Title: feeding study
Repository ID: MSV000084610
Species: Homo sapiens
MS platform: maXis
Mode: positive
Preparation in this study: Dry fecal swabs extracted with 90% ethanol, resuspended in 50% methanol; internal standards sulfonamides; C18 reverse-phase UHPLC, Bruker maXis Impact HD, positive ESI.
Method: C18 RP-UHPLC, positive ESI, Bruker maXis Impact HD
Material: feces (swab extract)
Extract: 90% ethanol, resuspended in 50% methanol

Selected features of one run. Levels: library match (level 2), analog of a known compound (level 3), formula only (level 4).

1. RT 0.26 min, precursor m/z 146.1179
59.055:4.2 83.050:16.8 [C5H7O+ loss of C2H9NO] 84.046:45.7 [C4H6NO+ loss of C3H10O] 84.082:100.0 [C5H10N+ loss of C2H6O2] 85.029:5.5 85.084:3.4 87.044:8.5 [C4H7O2+ loss of C3H9N] 91.055:4.4 98.097:11.0 [C6H12N+ loss of CH4O2] 100.113:19.0 [C6H14N+ loss of CH2O2] 101.060:16.1 [C5H9O2+ loss of C2H7N] 102.057:9.5 103.026:4.0 115.057:4.2 128.107:10.1 [C7H14NO+ loss of H2O] 130.050:6.5 133.035:3.8 146.119:21.6 [C7H16NO2+ (precursor)]
Assignment: The ion is C7H16NO2+. (p = 1.00)

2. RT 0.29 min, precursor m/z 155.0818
68.048:7.3 [C4H6N+ loss of C3H5NO2] 81.045:3.4 82.067:4.3 92.059:2.4 95.061:100.0 [C5H7N2+ loss of C2H4O2] 96.068:23.8 97.062:2.4 109.027:2.4 109.050:3.2 109.076:18.8 [C6H9N2+ loss of CH2O2] 110.061:8.0 [C6H8NO+ loss of CH3NO] 110.079:5.8 111.092:4.4 [C6H11N2+ loss of CO2] 112.026:3.3 136.015:2.9 137.071:11.2 [C7H9N2O+ loss of H2O] 138.059:3.0 155.081:8.8 [C7H11N2O2+ (precursor)]
Assignment: Likely formula C7H10N2O2 ([M+H]+, ion C7H11N2O2+). (p = 0.83).
Chance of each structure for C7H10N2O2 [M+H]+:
15% 3-(3-methylimidazol-4-yl)propanoic acid, Cn1cncc1CCC(=O)O
85% something else

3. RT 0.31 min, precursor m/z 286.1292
83.050:9.5 [C5H7O+] 94.066:2.6 101.060:28.8 [C5H9O2+] 108.044:2.6 109.053:10.5 110.061:6.1 [C6H8NO+] 120.045:2.3 122.060:88.4 [C7H8NO+] 123.062:7.8 125.047:5.9 136.076:2.6 138.055:69.8 [C7H8NO2+] 139.057:4.0 150.055:37.4 [C8H8NO2+] 151.058:4.8 156.077:2.6 168.066:43.0 [C8H10NO3+] 169.069:3.5 182.090:2.2 186.077:6.6 [C8H12NO4+] 194.118:5.2 [C11H16NO2+ loss of C2H4O4] 200.104:3.0 209.104:11.9 210.109:3.0 222.113:55.0 [C12H16NO3+ loss of CH2O2 + H2O] 223.116:6.2 224.098:2.8 225.100:14.2 226.105:2.1 238.107:100.0 [C12H16NO4+ loss of CH4O2] 239.110:10.3 250.108:14.5 [C13H16NO4+ loss of 2 H2O] 251.111:2.7 268.118:42.7 [C13H18NO5+ loss of H2O] 269.122:5.4 286.130:44.4
Assignment: The ion is C13H20NO6+. (p = 0.90)

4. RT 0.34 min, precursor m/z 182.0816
77.039:5.8 [C6H5+ phenyl] 91.055:100.0 [C7H7+ benzyl/tropylium] 92.058:5.9 95.050:39.8 [C6H7O+ (*c1ccc(O)cc1)] 96.052:3.1 103.055:2.1 [C8H7+ loss of CH5NO3] 105.045:2.6 107.050:17.6 [C7H7O+ hydroxybenzyl] 109.065:3.4 [C7H9O+ (*Cc1ccc(O)cc1)] 110.061:3.3 118.066:6.6 [C8H8N+ loss of CH2O2 + H2O] 119.049:48.1 [C8H7O+ loss of CH5NO2] 120.054:5.3 121.089:3.6 123.044:41.5 [C7H7O2+ loss of C2H5NO] 123.081:2.2 124.047:2.9 136.076:48.2 [C8H10NO+ tyrosine immonium] 137.078:4.1 147.045:6.9 [C9H7O2+ loss of H2O + NH3] 165.056:2.5 [C9H9O3+ loss of NH3] 182.084:2.2
Assignment: C9H11NO3, seen as [M+H]+. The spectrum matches Tyrosine, C(c1ccc(O)cc1)C(N)C(=O)O (MSI level 2).

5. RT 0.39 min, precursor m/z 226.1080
80.051:30.9 [C5H6N+] 83.050:33.3 [C5H7O+] 84.082:9.7 [C5H10N+] 91.055:10.9 [C7H7+] 95.050:13.0 [C6H7O+] 96.044:13.4 [C5H6NO+] 101.060:83.4 [C5H9O2+] 104.049:39.0 [C7H6N+] 106.065:15.1 [C7H8N+] 108.045:100.0 [C6H6NO+] 109.050:13.0 109.074:11.9 110.061:9.8 [C6H8NO+] 116.048:17.3 [C8H6N+] 122.060:37.7 [C7H8NO+] 124.075:44.2 [C7H10NO+] 125.074:11.7 126.055:58.8 [C6H8NO2+] 127.087:12.8 132.046:31.8 [C8H6NO+ loss of C3H10O3] 136.086:18.0 138.055:13.8 [C7H8NO2+ loss of C4H8O2] 146.064:10.5 152.069:10.1 [C8H10NO2+ loss of C3H6O2] 160.040:64.0 [C9H6NO2+ loss of C2H10O2] 160.074:10.6 161.044:11.7 163.089:14.2 180.103:13.5 [C10H14NO2+ loss of CH2O2] 182.092:13.2 188.036:12.2 206.044:30.1 208.098:67.8 [C11H14NO3+ loss of H2O] 210.088:10.1 224.130:16.1 226.111:32.4
Assignment: Likely formula C11H15NO4 ([M+H]+, ion C11H16NO4+). (p = 0.77)

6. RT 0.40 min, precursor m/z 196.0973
68.050:6.0 [C4H6N+] 84.080:12.2 [C5H10N+] 94.065:34.7 [C6H8N+] 96.045:100.0 [C5H6NO+] 96.082:6.7 [C6H10N+] 97.048:17.0 101.061:7.5 [C5H9O2+ loss of C5H5NO] 107.049:32.4 [C7H7O+ loss of C3H7NO2] 108.044:7.3 [C6H6NO+ loss of C4H8O2] 121.066:13.0 [C8H9O+ loss of C2H5NO2] 123.073:9.7 124.068:5.5 125.072:6.6 126.056:16.8 [C6H8NO2+ loss of C4H6O] 133.052:7.8 134.059:7.5 [C8H8NO+ loss of C2H6O2] 135.044:31.3 [C8H7O2+ loss of C2H7NO] 136.047:7.4 136.076:16.1 [C8H10NO+ loss of C2H4O2] 147.068:5.6 148.077:14.8 [C9H10NO+ loss of CH4O2] 150.064:5.7 151.055:6.2 152.070:16.9 [C8H10NO2+ loss of C2H4O] 176.071:6.4 178.081:5.5 194.114:6.8 196.099:12.3 [C10H14NO3+ (precursor)]
Assignment: The ion is C10H14NO3+. (p = 0.99)

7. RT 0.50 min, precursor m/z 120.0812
65.039:2.4 77.039:44.2 [C6H5+ loss of C2H5N] 91.054:38.7 [C7H7+ loss of CH3N] 92.058:3.6 93.070:2.5 95.050:12.6 102.046:6.1 103.055:100.0 [C8H7+ loss of NH3] 104.058:10.2 105.046:8.4 118.069:6.4 120.081:13.7 [C8H10N+ (precursor)]
Assignment: The ion is C8H10N+. (p = 1.00)

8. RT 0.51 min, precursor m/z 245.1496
82.064:6.6 [C5H8N+] 83.051:8.1 85.040:5.4 [C3H5N2O+] 85.066:6.9 [C5H9O+] 86.097:4.7 [C5H12N+] 87.045:10.4 [C4H7O2+] 98.025:10.2 98.099:8.7 100.076:100.0 [C5H10NO+] 101.060:22.4 [C5H9O2+] 101.082:4.9 105.070:5.0 [C8H9+] 109.066:5.4 [C7H9O+] 110.025:15.9 [C5H4NO2+] 110.069:4.6 113.107:8.0 [C6H13N2+] 118.088:6.8 [C5H12NO2+] 119.084:4.6 [C9H11+] 120.082:5.4 [C8H10N+] 121.080:5.0 123.082:9.4 126.091:44.2 [C7H12NO+] 127.092:9.4 141.103:18.8 [C7H13N2O+] 144.071:4.6 145.098:12.4 [C6H13N2O2+] 151.111:5.7 [C10H15O+ loss of CH6N2O3] 152.071:4.9 [C8H10NO2+ loss of C3H11NO2] 154.085:6.7 [C8H12NO2+ loss of C3H9NO2] 166.089:14.8 180.101:5.5 [C10H14NO2+ loss of CH7NO2] 182.086:5.6 184.099:6.1 189.101:5.7 212.092:7.6 245.151:72.0 [C11H21N2O4+ (precursor)]
Assignment: The ion is C11H21N2O4+. (p = 0.95)

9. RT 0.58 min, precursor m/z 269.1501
69.046:16.9 [C3H5N2+] 83.050:6.2 [C5H7O+] 101.060:16.9 [C5H9O2+] 109.066:2.0 122.062:1.8 123.086:3.6 151.087:2.6 169.097:90.0 [C8H13N2O2+] 170.102:8.4 269.150:100.0 [C13H21N2O4+ (precursor)]
Assignment: Tentative composition C13H21N2O4+. (p = 0.81).
Chance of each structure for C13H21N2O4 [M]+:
14% O=C(O)CCCCn1cc[n+](CCCCC(=O)O)c1 (in silico)
86% something else

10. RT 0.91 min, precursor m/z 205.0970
91.055:8.3 [C7H7+] 103.054:2.2 109.067:3.0 115.055:23.6 [C9H7+ loss of C2H6N2O2] 116.051:3.9 117.058:11.6 118.065:100.0 [C8H8N+ (*c1c[nH]c2ccccc12)] 119.068:8.1 123.081:3.2 130.065:18.5 [C9H8N+ indolylmethyl (quinolinium)] 131.070:2.1 132.081:28.0 [C9H10N+ (*Cc1c[nH]c2ccccc12)] 133.083:2.2 142.065:21.7 [C10H8N+ loss of CH5NO2] 143.073:46.5 144.080:36.8 [C10H10N+ loss of CH3NO2] 145.084:4.4 146.061:97.5 [C9H8NO+ loss of C2H5NO] 147.064:8.6 155.061:2.5 159.092:16.2 [C10H11N2+ tryptophan immonium] 160.076:3.5 170.060:19.1 [C11H8NO+ loss of H2O + NH3] 188.071:13.2 [C11H10NO2+ loss of NH3]
Assignment: Putatively Tryptophan (C11H12N2O2, [M+H]+): NC(Cc1c[nH]c2ccccc12)C(=O)O

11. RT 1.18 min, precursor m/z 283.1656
83.060:24.1 [C4H7N2+] 100.076:1.4 101.060:10.6 [C5H9O2+] 119.050:1.7 123.044:4.0 [C7H7O2+] 123.083:2.0 137.060:2.4 137.106:3.4 [C8H13N2+] 146.097:1.4 164.073:1.7 164.107:1.5 165.055:13.7 [C9H9O3+] 165.102:5.6 [C9H13N2O+] 166.057:2.4 176.107:8.1 [C11H14NO+] 180.103:2.3 183.113:66.3 [C9H15N2O2+] 184.115:7.0 204.100:2.0 222.112:1.7 265.153:1.4 283.166:100.0 [C14H23N2O4+ (precursor)]
Assignment: Best formula C14H22N2O4 as [M+H]+; not identified further.

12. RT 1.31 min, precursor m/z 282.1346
83.059:3.1 91.055:2.9 100.077:4.7 [C5H10NO+] 101.060:16.8 [C5H9O2+] 118.087:4.9 [C5H12NO2+] 119.049:4.9 [C8H7O+] 123.045:13.9 [C7H7O2+] 137.060:10.8 [C8H9O2+] 165.055:100.0 [C9H9O3+] 166.058:6.8 183.113:11.6 184.117:2.8
Assignment: The ion is C14H20NO5+. (p = 1.00)

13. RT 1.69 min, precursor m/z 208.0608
89.038:2.1 91.054:2.1 92.050:4.0 106.067:2.4 116.050:22.2 [C8H6N+ loss of C2H4O4] 134.061:16.2 [C8H8NO+ loss of C2H2O3] 144.045:38.7 [C9H6NO+ loss of CH2O2 + H2O] 145.048:2.5 148.040:7.5 [C8H6NO2+ loss of C2H4O2] 162.055:100.0 [C9H8NO2+ loss of CH2O2] 163.059:7.3
Assignment: Likely formula C10H9NO4 ([M+H]+, ion C10H10NO4+). Likely class: Indoles and derivatives. (p = 1.00).
Chance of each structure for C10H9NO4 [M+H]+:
14% 2-(7-hydroxy-2-oxo-1,3-dihydroindol-3-yl)acetic acid, O=C(O)CC1C(=O)Nc2c(O)cccc21
5% 2-(6-hydroxy-2-oxo-1,3-dihydroindol-3-yl)acetic acid, O=C(O)CC1C(=O)Nc2cc(O)ccc21
3% 2-(5-hydroxy-2-oxo-1,3-dihydroindol-3-yl)acetic acid, O=C(O)CC1C(=O)Nc2ccc(O)cc21 (in silico)
78% something else

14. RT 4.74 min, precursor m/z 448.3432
110.070:2.0 128.071:17.2 [C6H10NO2+] 161.134:4.2 [C12H17+] 255.211:2.2 273.221:2.4 430.333:100.0 [C27H44NO3+ loss of H2O] 431.337:30.7 432.340:4.4
Assignment: The ion is C27H46NO4+. Likely class: Steroids and steroid derivatives. (p = 1.00)

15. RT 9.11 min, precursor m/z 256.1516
79.055:4.4 [C6H7+] 81.070:8.1 [C6H9+] 91.050:4.6 96.090:4.7 97.065:6.3 [C6H9O+] 100.076:4.6 [C5H10NO+] 107.047:5.0 107.084:8.5 [C8H11+] 109.099:23.7 111.041:6.0 111.079:4.3 [C7H11O+] 119.083:9.5 121.063:9.3 121.099:5.5 122.072:9.5 123.079:30.2 125.057:4.8 131.081:4.8 133.097:5.9 135.078:5.0 137.095:100.0 [C9H13O+] 138.098:13.4 139.074:19.1 147.119:4.7 159.080:6.1 [C11H11O+ loss of C2H11NO3] 159.115:8.2 [C12H15+ loss of CH7NO4] 173.129:5.5 175.107:4.5 179.105:21.9 [C11H15O2+ loss of C2H7NO2] 191.099:6.3 214.141:5.8 219.097:7.2
Assignment: The ion is C13H22NO4+. (p = 0.97)

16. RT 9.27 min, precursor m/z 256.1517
81.068:6.1 [C6H9+] 95.049:7.2 [C6H7O+] 95.085:16.0 [C7H11+] 97.062:7.4 98.059:7.4 [C5H8NO+] 99.044:6.2 [C5H7O2+] 101.059:9.6 [C5H9O2+] 107.085:6.9 [C8H11+] 108.090:5.2 109.100:29.9 [C8H13+] 119.085:14.8 [C9H11+] 121.098:18.9 122.072:7.6 122.104:7.5 123.080:27.8 123.117:8.2 [C9H15+] 124.086:5.7 125.060:5.7 [C7H9O2+] 129.069:5.1 [C10H9+] 133.062:7.0 135.079:13.2 135.117:10.2 [C10H15+] 137.095:100.0 [C9H13O+] 138.097:7.9 139.073:28.3 149.095:7.1 [C10H13O+] 151.112:6.5 [C10H15O+] 161.096:9.6 [C11H13O+ loss of C2H9NO3] 177.086:5.9 179.104:9.4 180.104:6.9 [C10H14NO2+ loss of C3H8O2] 197.118:7.6 [C11H17O3+ loss of C2H5NO] 256.151:7.3
Assignment: The ion is C13H22NO4+. (p = 0.97)

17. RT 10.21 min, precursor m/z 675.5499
95.085:2.9 109.101:3.2 121.100:2.9 123.041:3.0 133.100:2.6 135.116:3.8 147.117:3.4 149.132:4.5 [C11H17+] 161.132:5.2 [C12H17+] 163.147:5.9 [C12H19+] 175.148:3.5 193.122:2.6 195.136:4.4 201.163:4.3 [C15H21+] 207.136:3.3 215.178:6.4 [C16H23+] 221.152:4.4 [C14H21O2+] 229.193:3.3 235.168:2.7 243.209:2.9 247.168:6.0 [C16H23O2+] 247.239:4.4 255.119:3.2 261.183:9.0 [C17H25O2+] 265.251:8.5 [C18H33O+] 275.198:5.2 [C18H27O2+] 283.261:6.8 [C18H35O2+] 299.255:4.6 311.271:6.4 [C23H35+] 321.256:6.0 [C24H33+] 329.155:3.5 339.266:14.5 [C24H35O+] 340.269:3.1 357.276:100.0 [C24H37O2+] 358.279:29.6 359.282:3.8
Assignment: The ion is C42H75O6+. Likely class: Steroids and steroid derivatives. (p = 0.90)

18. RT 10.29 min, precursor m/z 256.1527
81.070:4.1 [C6H9+] 91.053:5.1 [C7H7+] 93.071:3.8 95.085:22.0 [C7H11+] 97.063:12.6 [C6H9O+] 98.059:7.9 [C5H8NO+] 99.043:3.7 109.065:6.5 [C7H9O+] 109.101:32.3 [C8H13+] 111.081:6.7 [C7H11O+] 119.085:7.6 [C9H11+] 121.063:3.9 121.101:5.9 [C9H13+] 122.073:8.5 122.095:3.8 123.079:22.5 124.082:3.5 125.095:4.4 [C8H13O+] 131.084:6.1 133.100:3.3 135.080:4.6 [C9H11O+] 135.117:5.0 [C10H15+] 137.095:100.0 [C9H13O+] 138.096:14.0 139.074:24.2 [C8H11O2+] 143.082:3.1 149.096:7.3 [C10H13O+] 151.112:3.2 159.079:3.8 161.096:5.7 [C11H13O+ loss of C2H9NO3] 163.075:3.5 177.129:4.4 [C12H17O+ loss of CH5NO3] 179.107:16.4 [C11H15O2+ loss of C2H7NO2] 180.103:5.9 [C10H14NO2+ loss of C3H8O2] 191.105:4.0 [C12H15O2+ loss of CH7NO2] 256.154:7.9 [C13H22NO4+ (precursor)]
Assignment: The ion is C13H22NO4+. (p = 0.97)
